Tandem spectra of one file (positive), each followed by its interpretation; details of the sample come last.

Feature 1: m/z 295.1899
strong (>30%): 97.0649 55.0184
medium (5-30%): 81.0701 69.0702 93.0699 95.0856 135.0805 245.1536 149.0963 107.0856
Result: C17H27O4+; most likely C17H26O4 as [M+H]+. No structure assigned. Eluted at 4.3 min.
Chance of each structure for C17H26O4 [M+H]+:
  14-methoxy-7-oxohexadeca-8,10,12-trienoic acid, CCC(C=CC=CC=CC(=O)CCCCCC(=O)O)OC (6%)
  not listed (94%)

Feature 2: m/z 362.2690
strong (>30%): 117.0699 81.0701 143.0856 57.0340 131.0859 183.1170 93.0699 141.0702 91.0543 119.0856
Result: Level 3: related to the [M+NH4]+ ion of 7-ethenyl-1,4a,7-trimethyl-3,4,4b,5,6,9,10,10a-octahydro-2H-phenanthrene-1-carboxylic acid, C=CC1(C)C=C2CCC3C(C)(C(=O)O)CCCC3(C)C2CC1, with +C2H2O (+42.0106 Da). Likely C22H32O3, observed as [M+NH4]+. The scaffold is a hypothesis. Eluted at 4.3 min.

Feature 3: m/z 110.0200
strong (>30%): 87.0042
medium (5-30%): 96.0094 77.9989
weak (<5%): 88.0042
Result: No confident match or formula. Eluted at 4.3 min.

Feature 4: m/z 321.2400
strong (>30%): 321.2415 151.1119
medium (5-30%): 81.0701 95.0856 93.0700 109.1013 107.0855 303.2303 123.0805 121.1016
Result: Composition C20H33O3+; not identified further. Eluted at 4.3 min.

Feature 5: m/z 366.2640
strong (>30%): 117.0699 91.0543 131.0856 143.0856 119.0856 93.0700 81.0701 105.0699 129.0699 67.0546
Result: C21H36NO4+; most likely C21H32O4 as [M+NH4]+. No structure assigned. Eluted at 4.4 min.

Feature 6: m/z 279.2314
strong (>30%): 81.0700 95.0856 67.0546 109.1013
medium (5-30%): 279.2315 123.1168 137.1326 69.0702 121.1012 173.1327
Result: Composition C18H31O2+; not identified further. Eluted at 4.4 min.

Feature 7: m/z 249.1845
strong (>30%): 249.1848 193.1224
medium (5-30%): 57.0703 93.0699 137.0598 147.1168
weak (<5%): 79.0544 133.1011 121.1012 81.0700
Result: Composition C16H25O2+; not identified further. Eluted at 4.4 min.

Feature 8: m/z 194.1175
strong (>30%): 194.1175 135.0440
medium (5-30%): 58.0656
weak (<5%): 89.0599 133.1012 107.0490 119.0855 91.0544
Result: Composition C11H16NO2+; not identified further. Eluted at 4.4 min.
Chance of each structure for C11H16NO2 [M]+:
  (4-carboxyphenyl)methyl-trimethylazanium, C[N+](C)(C)Cc1ccc(C(=O)O)cc1 (30%)
  not listed (70%)

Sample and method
Source given for the study: environmental samples
Mass spectrometer: Q Exactive
Preparation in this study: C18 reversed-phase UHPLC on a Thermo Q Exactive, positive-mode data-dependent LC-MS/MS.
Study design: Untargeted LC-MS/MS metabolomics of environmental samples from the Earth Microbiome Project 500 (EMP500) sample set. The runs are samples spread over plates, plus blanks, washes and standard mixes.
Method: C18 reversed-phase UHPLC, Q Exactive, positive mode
Title: EMP 500 Metabolomics
